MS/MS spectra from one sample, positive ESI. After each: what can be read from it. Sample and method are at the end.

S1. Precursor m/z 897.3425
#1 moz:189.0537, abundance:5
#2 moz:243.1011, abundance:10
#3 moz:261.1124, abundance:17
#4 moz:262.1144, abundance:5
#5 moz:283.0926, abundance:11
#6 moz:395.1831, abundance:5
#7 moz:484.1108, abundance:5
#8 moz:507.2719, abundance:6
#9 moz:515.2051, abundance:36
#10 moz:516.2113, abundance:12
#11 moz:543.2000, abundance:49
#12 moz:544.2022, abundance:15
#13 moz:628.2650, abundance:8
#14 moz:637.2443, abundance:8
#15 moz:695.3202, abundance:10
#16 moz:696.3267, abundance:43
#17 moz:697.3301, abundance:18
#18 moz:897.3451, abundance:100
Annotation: No confident match or formula. Retention time: 8.7 min.

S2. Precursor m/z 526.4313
#1 moz:89.0598, abundance:53
#2 moz:133.0854, abundance:100
#3 moz:177.1109, abundance:41
#4 moz:189.0549, abundance:46
#5 moz:190.0582, abundance:11
#6 moz:191.0574, abundance:10
#7 moz:221.1406, abundance:10
#8 moz:239.1483, abundance:16, ion:C10H23O6+
#9 moz:243.1050, abundance:15
#10 moz:261.1113, abundance:13
#11 moz:264.0775, abundance:8
#12 moz:283.1721, abundance:12
#13 moz:309.1988, abundance:10
#14 moz:327.1984, abundance:67
#15 moz:328.1971, abundance:12, ion:C13H30NO8+
#16 moz:337.1977, abundance:9
#17 moz:482.3182, abundance:9
#18 moz:524.2953, abundance:9
Annotation: Ion C27H60NO8+, likely [M+NH4]+ of C27H56O8; structure open. Likely class: Organooxygen compounds. Retention time: 8.1 min.
Structure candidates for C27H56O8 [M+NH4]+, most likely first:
CCCCCCCCCCCCCOCCOCCOCCOCCOCCOCCOCCO: 19%
CCCCCCCCCCCC(C)OCCOCCOCCOCCOCCOCCOCCO (in silico): 10%
something else: 71%

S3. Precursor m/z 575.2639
#1 moz:107.0854, abundance:3
#2 moz:135.1165, abundance:16, ion:C10H15+
#3 moz:136.1205, abundance:3
#4 moz:153.1271, abundance:29, ion:C10H17O+
#5 moz:154.1305, abundance:4
#6 moz:163.0389, abundance:32, ion:C9H7O3+
#7 moz:173.0594, abundance:4
#8 moz:175.0382, abundance:6, ion:C10H7O3+
#9 moz:187.0392, abundance:9, ion:C11H7O3+
#10 moz:189.0545, abundance:33, ion:C11H9O3+
#11 moz:190.0582, abundance:3
#12 moz:201.0546, abundance:14, ion:C12H9O3+
#13 moz:243.1014, abundance:100, ion:C15H15O3+
#14 moz:244.1048, abundance:19
#15 moz:261.1110, abundance:4, ion:C15H17O4+
#16 moz:283.0933, abundance:9
#17 moz:313.1041, abundance:11
#18 moz:573.2095, abundance:8
Annotation: Ion C34H39O8+, likely [M+H]+ of C34H38O8; structure open. Another ion of the same compound would help confirm this. Retention time: 7.5 min.

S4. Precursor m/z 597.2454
#1 moz:179.1041, abundance:3, ion:C9H16NaO2+
#2 moz:189.0544, abundance:4, ion:C11H9O3+
#3 moz:212.0446, abundance:34, ion:C11H9NaO3+•
#4 moz:213.0480, abundance:5
#5 moz:219.0654, abundance:10, ion:C12H11O4+
#6 moz:230.0546, abundance:7
#7 moz:243.1010, abundance:5, ion:C15H15O3+
#8 moz:244.1039, abundance:4
#9 moz:247.1676, abundance:4, ion:C14H24NaO2+
#10 moz:265.0831, abundance:10, ion:C15H14NaO3+
#11 moz:266.0909, abundance:21, ion:C15H15NaO3+•
#12 moz:267.0980, abundance:5, ion:C15H16NaO3+
#13 moz:281.0783, abundance:6, ion:C15H14NaO4+
#14 moz:283.0937, abundance:20, ion:C15H16NaO4+
#15 moz:435.2148, abundance:82
#16 moz:436.2194, abundance:33
#17 moz:437.2242, abundance:6
#18 moz:597.2460, abundance:100, ion:precursor
Annotation: Ion C34H38NaO8+, likely [M+Na]+ of C34H38O8; structure open. Likely class: Coumarins and derivatives. Retention time: 7.5 min.

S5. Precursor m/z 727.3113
#1 moz:107.0854, abundance:2
#2 moz:135.1165, abundance:14, ion:C10H15+
#3 moz:153.1272, abundance:34, ion:C10H17O+
#4 moz:154.1304, abundance:4
#5 moz:203.0338, abundance:100, ion:C11H7O4+
#6 moz:204.0371, abundance:12
#7 moz:215.0338, abundance:10, ion:C12H7O4+
#8 moz:337.1435, abundance:2
#9 moz:355.1548, abundance:2
Annotation: Composition C42H47O11+; not identified further. Likely class: Coumarins and derivatives. Retention time: 8.0 min.

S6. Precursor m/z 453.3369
#1 moz:119.0849, abundance:30, ion:C9H11+
#2 moz:145.1010, abundance:61, ion:C11H13+
#3 moz:159.1178, abundance:57
#4 moz:161.1331, abundance:36, ion:C12H17+
#5 moz:187.1483, abundance:46, ion:C14H19+
#6 moz:201.1634, abundance:37, ion:C15H21+
#7 moz:203.1429, abundance:34, ion:C14H19O+
#8 moz:205.1570, abundance:29
#9 moz:211.1461, abundance:28
#10 moz:213.1642, abundance:49, ion:C16H21+
#11 moz:217.1592, abundance:41, ion:C15H21O+
#12 moz:229.1586, abundance:100, ion:C16H21O+
#13 moz:231.1745, abundance:36, ion:C16H23O+
#14 moz:257.1900, abundance:35, ion:C18H25O+
#15 moz:313.2740, abundance:31, ion:C19H37O3+
#16 moz:417.3156, abundance:50, ion:C30H41O+
#17 moz:435.3266, abundance:98, ion:C30H43O2+
#18 moz:436.3288, abundance:38
Annotation: Composition C30H45O3+; not identified further. Retention time: 7.8 min.

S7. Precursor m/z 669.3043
#1 moz:135.1161, abundance:6, ion:C10H15+
#2 moz:184.0116, abundance:14
#3 moz:185.0183, abundance:7
#4 moz:189.0535, abundance:9, ion:C11H9O3+
#5 moz:203.0335, abundance:6, ion:C11H7O4+
#6 moz:279.1910, abundance:6
#7 moz:289.0894, abundance:9, ion:C10H18NaO8+
#8 moz:295.0968, abundance:7, ion:C18H15O4+
#9 moz:337.1403, abundance:18, ion:C19H22NaO4+
#10 moz:338.1449, abundance:5
#11 moz:345.2412, abundance:12, ion:C22H33O3+
#12 moz:355.1497, abundance:13, ion:C19H24NaO5+
#13 moz:507.2700, abundance:49, ion:C29H40NaO6+
#14 moz:508.2764, abundance:18
#15 moz:622.0281, abundance:26
#16 moz:623.0273, abundance:7
#17 moz:667.2851, abundance:6
#18 moz:669.3038, abundance:100, ion:precursor
Annotation: Ion C38H46NaO9+, likely [M+Na]+ of C38H46O9; structure open. Retention time: 7.5 min.
Structure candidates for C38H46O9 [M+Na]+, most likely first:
CC(=CCOc1ccc2ccc(=O)oc2c1)CCC(OC(CCC(C)=CCOc1ccc2ccc(=O)oc2c1)C(C)(C)O)C(C)(C)O (in silico): 16%
something else: 84%

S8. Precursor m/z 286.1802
#1 moz:130.0657, abundance:3
#2 moz:142.0644, abundance:100, ion:C10H8N+
#3 moz:143.0680, abundance:10
#4 moz:156.0804, abundance:10, ion:C11H10N+
#5 moz:160.0755, abundance:12, ion:C10H10NO+
#6 moz:170.0596, abundance:7, ion:C11H8NO+
#7 moz:170.0971, abundance:4
#8 moz:182.0966, abundance:3
#9 moz:184.1109, abundance:4, ion:C13H14N+
#10 moz:198.1276, abundance:52, ion:C14H16N+
#11 moz:199.1312, abundance:8
#12 moz:212.1057, abundance:5, ion:C14H14NO+
#13 moz:226.1231, abundance:7, ion:C15H16NO+
Annotation: Ion C18H24NO2+, likely [M+H]+ of C18H23NO2; structure open. Retention time: 6.2 min.

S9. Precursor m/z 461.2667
#1 moz:81.0705, abundance:5, ion:C6H9+
#2 moz:95.0855, abundance:14, ion:C7H11+
#3 moz:98.9844, abundance:8, ion:H4O4P+
#4 moz:107.0859, abundance:7, ion:C8H11+
#5 moz:109.1008, abundance:9, ion:C8H13+
#6 moz:121.1006, abundance:9, ion:C9H13+
#7 moz:123.1159, abundance:7, ion:C9H15+
#8 moz:127.0168, abundance:8
#9 moz:133.0991, abundance:5
#10 moz:135.1164, abundance:10, ion:C10H15+
#11 moz:155.0114, abundance:10
#12 moz:183.0404, abundance:5
#13 moz:201.0535, abundance:9, ion:C12H9O3+
#14 moz:335.2585, abundance:100, ion:C21H35O3+
#15 moz:336.2608, abundance:28
#16 moz:375.0738, abundance:5
#17 moz:390.0952, abundance:6
#18 moz:391.1020, abundance:5
Annotation: Ion C23H42O7P+, likely [M+H]+ of C23H41O7P; structure open. Retention time: 7.1 min.
Structure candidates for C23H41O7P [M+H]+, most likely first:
CCC=CCC=CCC=CCCCCCCCC(=O)OCC(O)COP(=O)(O)OCC: 44%
CCC=CCC=CCC=CCCCCCCCC(=O)OC(CO)COP(=O)(O)OCC (in silico): 4%
something else: 52%

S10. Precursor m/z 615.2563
#1 moz:153.1269, abundance:3, ion:C10H17O+
#2 moz:163.0399, abundance:4
#3 moz:189.0534, abundance:3, ion:C11H9O3+
#4 moz:212.0447, abundance:8, ion:C11H9NaO3+•
#5 moz:225.0507, abundance:3
#6 moz:241.0470, abundance:9, ion:C12H10NaO4+
#7 moz:242.0542, abundance:20, ion:C12H11NaO4+•
#8 moz:243.0573, abundance:3
#9 moz:283.0945, abundance:47, ion:C15H16NaO4+
#10 moz:284.0980, abundance:9
#11 moz:316.1157, abundance:8, ion:C14H20O8+•
#12 moz:327.1205, abundance:8, ion:C17H20NaO5+
#13 moz:355.1506, abundance:2, ion:C19H24NaO5+
#14 moz:395.1849, abundance:4, ion:C24H27O5+
#15 moz:453.2257, abundance:39
#16 moz:454.2295, abundance:21
#17 moz:455.2365, abundance:4
#18 moz:615.2562, abundance:100, ion:precursor
Annotation: Ion C34H40NaO9+, likely [M+Na]+ of C34H40O9; structure open. Retention time: 6.9 min.

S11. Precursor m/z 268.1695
#1 moz:130.0648, abundance:19, ion:C9H8N+
#2 moz:142.0651, abundance:100, ion:C10H8N+
#3 moz:143.0683, abundance:15
#4 moz:156.0786, abundance:16
#5 moz:160.0755, abundance:14, ion:C10H10NO+
#6 moz:168.0842, abundance:6
#7 moz:170.0603, abundance:40, ion:C11H8NO+
#8 moz:170.0983, abundance:13
#9 moz:182.0980, abundance:11
#10 moz:183.1037, abundance:8
#11 moz:184.1140, abundance:12
#12 moz:194.0965, abundance:7, ion:C14H12N+
#13 moz:196.1090, abundance:10
#14 moz:198.1278, abundance:63, ion:C14H16N+
#15 moz:199.1287, abundance:8
#16 moz:200.1096, abundance:8
#17 moz:212.1055, abundance:19
#18 moz:226.1232, abundance:36, ion:C15H16NO+
Annotation: Composition C18H22NO+; not identified further. Retention time: 6.2 min.

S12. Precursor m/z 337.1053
#1 moz:95.0875, abundance:2
#2 moz:131.0483, abundance:4, ion:C9H7O+
#3 moz:149.0582, abundance:3
#4 moz:189.0536, abundance:19, ion:C11H9O3+
#5 moz:190.0559, abundance:2
#6 moz:203.0317, abundance:6, ion:C9H8NaO4+
#7 moz:261.0592, abundance:2
#8 moz:337.1047, abundance:100, ion:precursor
Annotation: Composition C18H18NaO5+; not identified further. Retention time: 6.5 min.

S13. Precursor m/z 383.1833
#1 moz:93.0718, abundance:3
#2 moz:110.0713, abundance:2
#3 moz:135.1181, abundance:3
#4 moz:177.1251, abundance:3, ion:C10H18NaO+
#5 moz:185.0200, abundance:28, ion:C9H6NaO3+
#6 moz:186.0239, abundance:4
#7 moz:203.0376, abundance:4
#8 moz:221.1489, abundance:11
#9 moz:222.1580, abundance:8
#10 moz:249.1389, abundance:2
#11 moz:359.0737, abundance:3
#12 moz:383.1814, abundance:100, ion:precursor
Annotation: Ion C21H28NaO5+, likely [M+Na]+ of C21H28O5; structure open. Likely class: Coumarins and derivatives. Another ion of the same compound would help confirm this. Retention time: 6.4 min.

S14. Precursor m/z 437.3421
#1 moz:135.0806, abundance:4
#2 moz:135.1163, abundance:6, ion:C10H15+
#3 moz:137.0957, abundance:17, ion:C9H13O+
#4 moz:138.0982, abundance:2
#5 moz:163.1112, abundance:4
#6 moz:201.1648, abundance:5
#7 moz:219.1743, abundance:100, ion:C15H23O+
#8 moz:220.1775, abundance:18
Annotation: Composition C30H45O2+; not identified further. Likely class: Prenol lipids. Retention time: 6.7 min.

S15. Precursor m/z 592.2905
#1 moz:135.1163, abundance:11, ion:C10H15+
#2 moz:153.1266, abundance:26, ion:C10H17O+
#3 moz:154.1307, abundance:3
#4 moz:163.0392, abundance:22, ion:C9H7O3+
#5 moz:175.0385, abundance:4, ion:C10H7O3+
#6 moz:187.0390, abundance:10, ion:C11H7O3+
#7 moz:189.0543, abundance:27, ion:C11H9O3+
#8 moz:201.0550, abundance:9, ion:C12H9O3+
#9 moz:212.0446, abundance:13
#10 moz:219.0662, abundance:8
#11 moz:243.1017, abundance:100, ion:C15H15O3+
#12 moz:244.1038, abundance:17
#13 moz:261.1130, abundance:5
#14 moz:265.0835, abundance:3
#15 moz:266.0913, abundance:7
#16 moz:283.0934, abundance:8
#17 moz:435.2143, abundance:36, ion:C27H31O5+
#18 moz:436.2190, abundance:4
Annotation: Ion C34H42NO8+, likely [M+NH4]+ of C34H38O8; structure open. Another ion of the same compound would help confirm this. Retention time: 7.5 min.

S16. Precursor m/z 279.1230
#1 moz:109.0997, abundance:4
#2 moz:131.0479, abundance:55
#3 moz:132.0509, abundance:4
#4 moz:135.1204, abundance:4
#5 moz:155.0863, abundance:4
#6 moz:159.0422, abundance:6
#7 moz:159.1104, abundance:4
#8 moz:161.0620, abundance:5
#9 moz:189.0537, abundance:100, ion:C11H9O3+
#10 moz:190.0571, abundance:12
#11 moz:201.0535, abundance:6, ion:C12H9O3+
#12 moz:220.0713, abundance:5
#13 moz:243.1008, abundance:9, ion:C15H15O3+
#14 moz:246.0871, abundance:7
Annotation: Best ion formula, uncertain: C15H19O5+. Another ion of the same compound would help confirm this. Retention time: 6.3 min.

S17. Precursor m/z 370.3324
#1 moz:70.0652, abundance:3, ion:C4H8N+
#2 moz:83.0852, abundance:2
#3 moz:88.0754, abundance:26, ion:C4H10NO+
#4 moz:89.0779, abundance:2
#5 moz:95.0857, abundance:2
#6 moz:106.0859, abundance:100, ion:C4H12NO2+
#7 moz:107.0893, abundance:8
#8 moz:109.1013, abundance:3
#9 moz:121.0985, abundance:3
#10 moz:177.0499, abundance:2
#11 moz:203.0342, abundance:7
#12 moz:309.2792, abundance:48, ion:C20H37O2+
#13 moz:310.2821, abundance:10
#14 moz:324.3257, abundance:2
#15 moz:343.0801, abundance:4
#16 moz:352.3201, abundance:17, ion:C22H42NO2+
#17 moz:353.3207, abundance:7
#18 moz:370.3304, abundance:8, ion:precursor
Annotation: C22H43NO3, [M+H]+: FA 18:1 amide of diethanolamine or an isomer (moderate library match). The chain is known only by its carbons and double bonds. Retention time: 8.0 min.

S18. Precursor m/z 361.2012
#1 moz:81.0699, abundance:3
#2 moz:93.0697, abundance:5, ion:C7H9+
#3 moz:107.0488, abundance:2
#4 moz:107.0842, abundance:11
#5 moz:109.1015, abundance:3
#6 moz:119.0495, abundance:3
#7 moz:135.1166, abundance:22, ion:C10H15+
#8 moz:136.1199, abundance:2
#9 moz:153.1267, abundance:17, ion:C10H17O+
#10 moz:163.0387, abundance:100, ion:C9H7O3+
#11 moz:164.0426, abundance:8
#12 moz:175.0396, abundance:8, ion:C10H7O3+
#13 moz:189.0554, abundance:3
#14 moz:199.0381, abundance:5
#15 moz:201.0555, abundance:4
#16 moz:213.0563, abundance:4
#17 moz:227.0699, abundance:2
Annotation: Ion C21H29O5+, likely [M+H]+ of C21H28O5; structure open. Likely class: Coumarins and derivatives. Retention time: 6.4 min.
Structure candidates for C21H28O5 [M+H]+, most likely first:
7'-O-Ethylmarmi, CCOC(C)(C)C(O)CCC(C)=CCOc1ccc2ccc(=O)oc2c1: 50%
CCOC(CCC(C)=CCOc1ccc2ccc(=O)oc2c1)C(C)(C)O (in silico): 3%
something else: 47%

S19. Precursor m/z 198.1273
#1 moz:115.0520, abundance:11
#2 moz:119.0852, abundance:5, ion:C9H11+
#3 moz:142.0646, abundance:100, ion:C10H8N+
#4 moz:143.0666, abundance:8
#5 moz:160.0763, abundance:11
#6 moz:198.1281, abundance:16, ion:precursor
Annotation: Composition C14H16N+; not identified further. Retention time: 6.2 min.

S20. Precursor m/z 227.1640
#1 moz:81.0696, abundance:7, ion:C6H9+
#2 moz:93.0691, abundance:14, ion:C7H9+
#3 moz:97.0628, abundance:10
#4 moz:105.0450, abundance:6
#5 moz:107.0844, abundance:13, ion:C8H11+
#6 moz:111.0437, abundance:40, ion:C6H7O2+
#7 moz:111.0781, abundance:11
#8 moz:121.0662, abundance:7
#9 moz:125.0595, abundance:100, ion:C7H9O2+
#10 moz:126.0611, abundance:6
#11 moz:130.0764, abundance:10
#12 moz:135.0798, abundance:24
#13 moz:135.1158, abundance:29, ion:C10H15+
#14 moz:138.0679, abundance:8
#15 moz:145.1004, abundance:12, ion:C11H13+
#16 moz:163.1112, abundance:21, ion:C11H15O+
#17 moz:166.1589, abundance:9
#18 moz:181.1216, abundance:49, ion:C11H17O2+
Annotation: Ion C13H23O3+, likely [M+H]+ of C13H22O3; structure open. Retention time: 6.8 min.

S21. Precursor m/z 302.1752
#1 moz:107.0472, abundance:5
#2 moz:133.0277, abundance:18, ion:C8H5O2+
#3 moz:133.0610, abundance:4
#4 moz:134.0353, abundance:12, ion:C8H6O2+•
#5 moz:135.0440, abundance:51, ion:C8H7O2+
#6 moz:136.0476, abundance:5
#7 moz:145.0624, abundance:4
#8 moz:151.0390, abundance:9, ion:C8H7O3+
#9 moz:159.0788, abundance:5
#10 moz:161.0533, abundance:7
#11 moz:175.0759, abundance:11, ion:C11H11O2+
#12 moz:178.0497, abundance:100, ion:C9H8NO3+
#13 moz:179.0544, abundance:12
#14 moz:189.0548, abundance:5, ion:C11H9O3+
#15 moz:189.0903, abundance:10, ion:C12H13O2+
#16 moz:192.0656, abundance:9, ion:C10H10NO3+
#17 moz:201.0913, abundance:7, ion:C13H13O2+
#18 moz:257.1542, abundance:18, ion:C17H21O2+
Annotation: Ion C18H24NO3+, likely [M+H]+ of C18H23NO3; structure open. Likely class: Prenol lipids. Retention time: 6.7 min.

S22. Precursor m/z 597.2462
#1 moz:189.0531, abundance:4
#2 moz:190.0572, abundance:2
#3 moz:255.0997, abundance:10, ion:C14H16NaO3+
#4 moz:256.1030, abundance:2
#5 moz:283.0942, abundance:100, ion:C15H16NaO4+
#6 moz:284.0975, abundance:19
#7 moz:301.1048, abundance:2
#8 moz:337.1423, abundance:11, ion:C21H21O4+
#9 moz:338.1445, abundance:2
#10 moz:435.2149, abundance:19
#11 moz:436.2201, abundance:9
#12 moz:597.2456, abundance:80, ion:precursor
Annotation: Ion C34H38NaO8+, likely [M+Na]+ of C34H38O8; structure open. Likely class: Coumarins and derivatives. Retention time: 8.1 min.

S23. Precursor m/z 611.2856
#1 moz:135.1158, abundance:6, ion:C10H15+
#2 moz:139.0401, abundance:3
#3 moz:153.1260, abundance:16
#4 moz:154.1304, abundance:2
#5 moz:163.0387, abundance:20, ion:C9H7O3+
#6 moz:175.0386, abundance:5, ion:C10H7O3+
#7 moz:177.0553, abundance:3
#8 moz:181.0490, abundance:3
#9 moz:187.0399, abundance:3
#10 moz:189.0545, abundance:100, ion:C11H9O3+
#11 moz:190.0577, abundance:13
#12 moz:201.0557, abundance:4
#13 moz:243.1017, abundance:63, ion:C15H15O3+
#14 moz:244.1049, abundance:13
#15 moz:261.1119, abundance:70, ion:C15H17O4+
#16 moz:262.1148, abundance:15
#17 moz:279.1242, abundance:5
#18 moz:283.0927, abundance:13
Annotation: Composition C34H43O10+; not identified further. Retention time: 6.1 min.

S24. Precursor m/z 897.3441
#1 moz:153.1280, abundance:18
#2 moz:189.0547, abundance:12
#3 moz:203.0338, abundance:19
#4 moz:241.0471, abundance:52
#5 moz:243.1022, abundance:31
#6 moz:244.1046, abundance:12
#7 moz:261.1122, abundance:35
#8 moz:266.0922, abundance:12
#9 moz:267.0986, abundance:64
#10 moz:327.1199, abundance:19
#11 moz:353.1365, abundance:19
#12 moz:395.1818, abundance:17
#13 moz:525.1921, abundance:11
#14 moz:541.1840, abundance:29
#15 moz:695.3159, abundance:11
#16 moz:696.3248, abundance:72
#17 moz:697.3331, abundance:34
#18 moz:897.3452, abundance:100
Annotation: Not annotated. Retention time: 8.4 min.

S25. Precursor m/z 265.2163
#1 moz:79.0541, abundance:10, ion:C6H7+
#2 moz:81.0701, abundance:34, ion:C6H9+
#3 moz:91.0535, abundance:30, ion:C7H7+
#4 moz:93.0695, abundance:62, ion:C7H9+
#5 moz:95.0483, abundance:8, ion:C6H7O+
#6 moz:95.0848, abundance:52, ion:C7H11+
#7 moz:105.0455, abundance:18
#8 moz:105.0699, abundance:26, ion:C8H9+
#9 moz:107.0849, abundance:100, ion:C8H11+
#10 moz:108.0886, abundance:14
#11 moz:109.1011, abundance:60, ion:C8H13+
#12 moz:119.0854, abundance:13, ion:C9H11+
#13 moz:121.1012, abundance:54, ion:C9H13+
#14 moz:123.1151, abundance:32
#15 moz:135.1163, abundance:34, ion:C10H15+
#16 moz:149.1317, abundance:74, ion:C11H17+
#17 moz:163.1495, abundance:13
#18 moz:191.0598, abundance:9
Annotation: Composition C17H29O2+; not identified further. Retention time: 7.1 min.

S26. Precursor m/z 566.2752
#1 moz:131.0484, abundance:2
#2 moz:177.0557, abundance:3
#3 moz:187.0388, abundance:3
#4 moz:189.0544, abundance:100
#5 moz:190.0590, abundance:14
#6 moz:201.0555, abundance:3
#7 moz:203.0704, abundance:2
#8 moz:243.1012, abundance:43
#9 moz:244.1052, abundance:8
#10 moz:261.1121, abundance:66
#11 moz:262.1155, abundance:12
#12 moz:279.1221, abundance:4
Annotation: No confident match or formula. Retention time: 7.2 min.

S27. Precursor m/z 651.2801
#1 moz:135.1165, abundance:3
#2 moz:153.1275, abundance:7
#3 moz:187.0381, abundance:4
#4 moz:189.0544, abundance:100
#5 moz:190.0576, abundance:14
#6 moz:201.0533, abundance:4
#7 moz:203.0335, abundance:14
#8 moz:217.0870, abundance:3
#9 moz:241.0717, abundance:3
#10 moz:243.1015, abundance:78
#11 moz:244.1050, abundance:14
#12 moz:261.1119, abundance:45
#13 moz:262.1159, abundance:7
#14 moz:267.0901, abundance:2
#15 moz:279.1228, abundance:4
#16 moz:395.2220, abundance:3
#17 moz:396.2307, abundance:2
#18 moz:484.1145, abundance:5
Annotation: Unknown. Retention time: 6.9 min.

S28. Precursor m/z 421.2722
#1 moz:98.9829, abundance:20
#2 moz:135.1210, abundance:3
#3 moz:147.1147, abundance:3
#4 moz:149.1311, abundance:4
#5 moz:154.9800, abundance:3
#6 moz:155.0105, abundance:100, ion:C3H8O5P+
#7 moz:156.0135, abundance:3
#8 moz:159.1177, abundance:4
#9 moz:161.1292, abundance:4
#10 moz:175.1472, abundance:3
#11 moz:183.0417, abundance:56, ion:C5H12O5P+
#12 moz:184.0441, abundance:3
#13 moz:189.0525, abundance:3
#14 moz:203.1823, abundance:3
#15 moz:205.1593, abundance:3
#16 moz:283.0919, abundance:5
#17 moz:389.0875, abundance:3
#18 moz:419.2222, abundance:10
Annotation: Composition C21H42O6P+; not identified further. Another ion of the same compound would help confirm this. Retention time: 7.9 min.

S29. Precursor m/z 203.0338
#1 moz:91.0541, abundance:19
#2 moz:103.0529, abundance:3
#3 moz:105.0444, abundance:3
#4 moz:119.0478, abundance:12
#5 moz:131.0483, abundance:21, ion:C9H7O+
#6 moz:147.0439, abundance:100, ion:C9H7O2+
#7 moz:148.0476, abundance:8
#8 moz:159.0422, abundance:10
#9 moz:175.0393, abundance:4
#10 moz:203.0338, abundance:33, ion:precursor
Annotation: Composition C11H7O4+; not identified further. Likely class: Coumarins and derivatives. Retention time: 6.3 min.

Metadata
Source given for the study: food metagenome
Acquired on: maXis
Sample: method: dilution 1x; extract: ethanol
Project: GFOP - Food - Plate16 fruit/veg
Keywords: Global FoodOmics, GFOP, food, fruit, vegetable, metabolome
